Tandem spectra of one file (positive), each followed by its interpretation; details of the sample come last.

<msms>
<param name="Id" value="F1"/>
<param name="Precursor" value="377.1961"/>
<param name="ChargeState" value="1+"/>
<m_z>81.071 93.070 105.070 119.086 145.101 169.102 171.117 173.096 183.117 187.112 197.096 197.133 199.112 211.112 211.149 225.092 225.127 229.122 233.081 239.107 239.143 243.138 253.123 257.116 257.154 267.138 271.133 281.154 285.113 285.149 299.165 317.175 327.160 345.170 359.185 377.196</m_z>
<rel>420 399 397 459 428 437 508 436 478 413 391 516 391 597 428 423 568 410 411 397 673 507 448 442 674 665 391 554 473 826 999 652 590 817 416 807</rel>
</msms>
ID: Ion formula C21H29O6+; adduct and structure open. Observed at 573 s.
Peak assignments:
  81.071 C6H9+
  93.070 C7H9+
  105.070 C8H9+
  119.086 C9H11+
  145.101 C11H13+
  169.102 C13H13+
  171.117 C13H15+
  173.096 C12H13O+
  183.117 C14H15+
  187.112 C13H15O+
  197.096 C14H13O+
  197.133 C15H17+
  199.112 C14H15O+
  211.112 C15H15O+
  211.149 C16H19+
  225.127 C16H17O+
  229.122 C15H17O2+
  239.143 C17H19O+
  243.138 C16H19O2+
  257.154 C17H21O2+
  267.138 C18H19O2+
  281.154 C19H21O2+ (loss of C2H8O4)
  285.149 C18H21O3+ (loss of C3H8O3)
  299.165 C19H23O3+ (loss of C2H6O3)
  317.175 C19H25O4+ (loss of C2H4O2)
  327.160 C20H23O4+ (loss of CH6O2)
  345.170 C20H25O5+ (loss of CH4O)
  359.185 C21H27O5+ (loss of H2O)
  377.196 C21H29O6+ precursor

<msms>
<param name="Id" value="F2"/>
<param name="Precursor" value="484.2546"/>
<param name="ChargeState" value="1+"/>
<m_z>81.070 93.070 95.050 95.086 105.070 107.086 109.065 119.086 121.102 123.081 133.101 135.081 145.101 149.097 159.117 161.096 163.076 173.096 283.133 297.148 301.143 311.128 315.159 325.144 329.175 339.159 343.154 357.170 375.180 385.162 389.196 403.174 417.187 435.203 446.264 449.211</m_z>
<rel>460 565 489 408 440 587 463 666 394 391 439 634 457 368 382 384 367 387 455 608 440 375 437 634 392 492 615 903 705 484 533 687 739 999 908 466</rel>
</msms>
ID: C24H38NO9+; most likely C24H34O9 as [M+NH4]+. No structure assigned. Observed at 575 s.
Peak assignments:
  81.070 C6H9+
  93.070 C7H9+
  95.050 C6H7O+
  95.086 C7H11+
  105.070 C8H9+
  107.086 C8H11+
  109.065 C7H9O+
  119.086 C9H11+
  121.102 C9H13+
  123.081 C8H11O+
  133.101 C10H13+
  135.081 C9H11O+
  145.101 C11H13+
  149.097 C10H13O+
  159.117 C12H15+
  161.096 C11H13O+
  163.076 C10H11O2+
  173.096 C12H13O+
  357.170 C21H25O5+
  375.180 C21H27O6+
  389.196 C22H29O6+ (loss of C2H9NO3)
  435.203 C23H31O8+ (loss of CH7NO)

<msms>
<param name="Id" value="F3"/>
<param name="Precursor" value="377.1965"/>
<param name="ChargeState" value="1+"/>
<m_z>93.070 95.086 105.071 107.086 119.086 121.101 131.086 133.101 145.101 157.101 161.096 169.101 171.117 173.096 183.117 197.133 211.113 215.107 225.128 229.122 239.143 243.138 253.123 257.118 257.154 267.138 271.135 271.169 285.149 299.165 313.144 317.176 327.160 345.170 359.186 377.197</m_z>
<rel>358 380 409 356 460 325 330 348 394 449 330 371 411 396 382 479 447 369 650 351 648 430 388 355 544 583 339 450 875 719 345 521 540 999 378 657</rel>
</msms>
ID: Ion formula C21H29O6+; adduct and structure open. Likely class: Prenol lipids. Observed at 587 s.
Peak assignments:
  93.070 C7H9+
  95.086 C7H11+
  105.071 C8H9+
  107.086 C8H11+
  119.086 C9H11+
  121.101 C9H13+
  131.086 C10H11+
  133.101 C10H13+
  145.101 C11H13+
  157.101 C12H13+
  161.096 C11H13O+
  169.101 C13H13+
  171.117 C13H15+
  173.096 C12H13O+
  183.117 C14H15+
  197.133 C15H17+
  211.113 C15H15O+
  215.107 C14H15O2+
  225.128 C16H17O+
  229.122 C15H17O2+
  239.143 C17H19O+
  257.118 C16H17O3+
  257.154 C17H21O2+
  267.138 C18H19O2+
  271.135 C17H19O3+
  285.149 C18H21O3+ (loss of C3H8O3)
  299.165 C19H23O3+ (loss of C2H6O3)
  313.144 C19H21O4+ (loss of C2H8O2)
  317.176 C19H25O4+ (loss of C2H4O2)
  327.160 C20H23O4+ (loss of CH6O2)
  345.170 C20H25O5+ (loss of CH4O)
  359.186 C21H27O5+ (loss of H2O)
  377.197 C21H29O6+ precursor

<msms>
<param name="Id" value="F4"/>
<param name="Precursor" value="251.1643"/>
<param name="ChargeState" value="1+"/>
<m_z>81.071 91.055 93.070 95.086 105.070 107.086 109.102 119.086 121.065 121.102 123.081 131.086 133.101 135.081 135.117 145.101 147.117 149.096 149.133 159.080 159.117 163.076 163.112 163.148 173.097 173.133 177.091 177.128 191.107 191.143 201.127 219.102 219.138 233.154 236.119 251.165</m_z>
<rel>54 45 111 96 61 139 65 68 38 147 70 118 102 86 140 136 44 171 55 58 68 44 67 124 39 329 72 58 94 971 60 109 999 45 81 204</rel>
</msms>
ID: C15H23O3+; most likely C15H22O3 as [M+H]+. No structure assigned. Observed at 587 s.
Peak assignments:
  81.071 C6H9+
  91.055 C7H7+
  93.070 C7H9+
  95.086 C7H11+
  105.070 C8H9+
  107.086 C8H11+
  109.102 C8H13+
  119.086 C9H11+
  121.102 C9H13+
  123.081 C8H11O+
  131.086 C10H11+
  133.101 C10H13+
  135.081 C9H11O+
  135.117 C10H15+
  145.101 C11H13+
  147.117 C11H15+
  149.096 C10H13O+
  149.133 C11H17+
  159.117 C12H15+ (loss of C3H8O3)
  163.076 C10H11O2+ (loss of C5H12O)
  163.112 C11H15O+ (loss of C4H8O2)
  163.148 C12H19+ (loss of C3H4O3)
  173.133 C13H17+ (loss of C2H6O3)
  177.091 C11H13O2+ (loss of C4H10O)
  177.128 C12H17O+ (loss of C3H6O2)
  191.107 C12H15O2+ (loss of C3H8O)
  191.143 C13H19O+ (loss of C2H4O2)
  201.127 C14H17O+ (loss of CH6O2)
  219.138 C14H19O2+ (loss of CH4O)
  233.154 C15H21O2+ (loss of H2O)
  251.165 C15H23O3+ precursor

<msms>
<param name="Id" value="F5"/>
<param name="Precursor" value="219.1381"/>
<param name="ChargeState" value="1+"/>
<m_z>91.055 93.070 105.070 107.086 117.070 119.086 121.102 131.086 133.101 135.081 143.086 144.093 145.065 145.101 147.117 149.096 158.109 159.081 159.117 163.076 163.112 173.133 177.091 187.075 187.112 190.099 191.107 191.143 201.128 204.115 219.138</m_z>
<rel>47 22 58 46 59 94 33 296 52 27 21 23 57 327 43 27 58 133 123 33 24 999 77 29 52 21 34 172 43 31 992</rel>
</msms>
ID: Ion formula C14H19O2+; adduct and structure open. Observed at 575 s.
Peak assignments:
  91.055 C7H7+
  105.070 C8H9+
  107.086 C8H11+
  117.070 C9H9+
  119.086 C9H11+
  131.086 C10H11+ (loss of C4H8O2)
  133.101 C10H13+ (loss of C4H6O2)
  145.065 C10H9O+ (loss of C4H10O)
  145.101 C11H13+ (loss of C3H6O2)
  147.117 C11H15+ (loss of C3H4O2)
  159.081 C11H11O+ (loss of C3H8O)
  159.117 C12H15+ (loss of C2H4O2)
  173.133 C13H17+ (loss of CH2O2)
  177.091 C11H13O2+ (loss of C3H6)
  187.112 C13H15O+ (loss of CH4O)
  191.143 C13H19O+ (loss of CO)
  201.128 C14H17O+ (loss of H2O)
  219.138 C14H19O2+ precursor

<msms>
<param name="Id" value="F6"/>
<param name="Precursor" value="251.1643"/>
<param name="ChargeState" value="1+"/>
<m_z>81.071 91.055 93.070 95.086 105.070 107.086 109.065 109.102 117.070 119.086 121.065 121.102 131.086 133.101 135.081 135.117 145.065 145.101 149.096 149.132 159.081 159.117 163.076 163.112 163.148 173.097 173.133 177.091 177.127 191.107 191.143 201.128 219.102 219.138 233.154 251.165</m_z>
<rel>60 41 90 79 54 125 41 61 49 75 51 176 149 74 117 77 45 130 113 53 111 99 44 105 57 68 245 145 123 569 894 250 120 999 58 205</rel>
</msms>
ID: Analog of Methyl jasmonate (CCC=CCC1C(=O)CCC1CC(=O)OC); mass difference +26.0157, +C2H2. Ion C15H23O3+, neutral C15H22O3. The formula is firmer than the structure. Observed at 579 s.
Peak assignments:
  81.071 C6H9+
  91.055 C7H7+
  93.070 C7H9+
  95.086 C7H11+
  105.070 C8H9+
  107.086 C8H11+
  109.065 C7H9O+
  109.102 C8H13+
  117.070 C9H9+
  119.086 C9H11+
  121.065 C8H9O+
  121.102 C9H13+
  131.086 C10H11+
  133.101 C10H13+
  135.081 C9H11O+
  135.117 C10H15+
  145.101 C11H13+
  149.096 C10H13O+
  149.132 C11H17+
  159.117 C12H15+ (loss of C3H8O3)
  163.076 C10H11O2+ (loss of C5H12O)
  173.133 C13H17+ (loss of C2H6O3)
  177.091 C11H13O2+ (loss of C4H10O)
  177.127 C12H17O+ (loss of C3H6O2)
  191.107 C12H15O2+ (loss of C3H8O)
  191.143 C13H19O+ (loss of C2H4O2)
  201.128 C14H17O+ (loss of CH6O2)
  219.138 C14H19O2+ (loss of CH4O)
  233.154 C15H21O2+ (loss of H2O)
  251.165 C15H23O3+ precursor

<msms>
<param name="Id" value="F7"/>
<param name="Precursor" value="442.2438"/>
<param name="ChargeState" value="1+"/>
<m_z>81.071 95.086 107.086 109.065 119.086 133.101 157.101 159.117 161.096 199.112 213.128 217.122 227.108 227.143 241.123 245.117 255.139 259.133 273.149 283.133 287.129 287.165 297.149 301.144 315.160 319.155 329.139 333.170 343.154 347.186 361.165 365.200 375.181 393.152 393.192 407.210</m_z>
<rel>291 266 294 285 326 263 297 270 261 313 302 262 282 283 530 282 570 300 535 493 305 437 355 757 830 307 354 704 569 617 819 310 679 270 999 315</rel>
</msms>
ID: C22H36NO8+; most likely C22H32O8 as [M+NH4]+. No structure assigned. Observed at 573 s.
Peak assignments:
  81.071 C6H9+
  95.086 C7H11+
  107.086 C8H11+
  109.065 C7H9O+
  119.086 C9H11+
  133.101 C10H13+
  157.101 C12H13+
  159.117 C12H15+
  161.096 C11H13O+
  199.112 C14H15O+
  213.128 C15H17O+
  217.122 C14H17O2+
  227.108 C15H15O2+
  227.143 C16H19O+
  241.123 C16H17O2+
  297.149 C19H21O3+
  315.160 C19H23O4+
  329.139 C19H21O5+
  333.170 C19H25O5+
  343.154 C20H23O5+ (loss of C2H13NO3)
  347.186 C20H27O5+ (loss of C2H9NO3)
  361.165 C20H25O6+ (loss of C2H11NO2)
  375.181 C21H27O6+ (loss of CH9NO2)
  393.192 C21H29O7+ (loss of CH7NO)

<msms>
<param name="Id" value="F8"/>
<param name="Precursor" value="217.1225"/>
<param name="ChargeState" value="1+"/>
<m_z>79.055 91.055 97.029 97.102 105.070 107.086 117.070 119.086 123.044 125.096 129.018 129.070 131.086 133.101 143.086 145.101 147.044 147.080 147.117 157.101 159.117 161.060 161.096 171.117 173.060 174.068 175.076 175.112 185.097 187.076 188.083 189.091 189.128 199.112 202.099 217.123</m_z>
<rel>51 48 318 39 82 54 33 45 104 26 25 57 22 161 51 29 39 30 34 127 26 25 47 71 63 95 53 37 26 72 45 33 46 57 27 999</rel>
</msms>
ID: Ion formula C14H17O2+; adduct and structure open. Observed at 585 s.
Peak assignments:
  79.055 C6H7+
  91.055 C7H7+
  97.029 C5H5O2+
  97.102 C7H13+
  105.070 C8H9+
  107.086 C8H11+
  117.070 C9H9+
  119.086 C9H11+ (loss of C5H6O2)
  123.044 C7H7O2+ (loss of C7H10)
  125.096 C8H13O+ (loss of C6H4O)
  129.070 C10H9+ (loss of C4H8O2)
  131.086 C10H11+ (loss of C4H6O2)
  133.101 C10H13+ (loss of C4H4O2)
  143.086 C11H11+ (loss of C3H6O2)
  145.101 C11H13+ (loss of C3H4O2)
  147.044 C9H7O2+ (loss of C5H10)
  147.080 C10H11O+ (loss of C4H6O)
  147.117 C11H15+ (loss of C3H2O2)
  157.101 C12H13+ (loss of C2H4O2)
  159.117 C12H15+ (loss of C2H2O2)
  161.060 C10H9O2+ (loss of C4H8)
  161.096 C11H13O+ (loss of C3H4O)
  171.117 C13H15+ (loss of CH2O2)
  173.060 C11H9O2+ (loss of C3H8)
  174.068 C11H10O2+•
  175.076 C11H11O2+ (loss of C3H6)
  175.112 C12H15O+ (loss of C2H2O)
  185.097 C13H13O+ (loss of CH4O)
  187.076 C12H11O2+ (loss of C2H6)
  188.083 C12H12O2+•
  189.128 C13H17O+ (loss of CO)
  199.112 C14H15O+ (loss of H2O)
  217.123 C14H17O2+ precursor

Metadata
Source given for the study: environmental samples
Mass spectrometer: Q Exactive
Extract: solid-phase extraction, PPL cartridge
Setting: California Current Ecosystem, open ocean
Material: seawater dissolved organic matter
Title: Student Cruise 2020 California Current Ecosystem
Tags: DOM, Ocean, CCE
Repository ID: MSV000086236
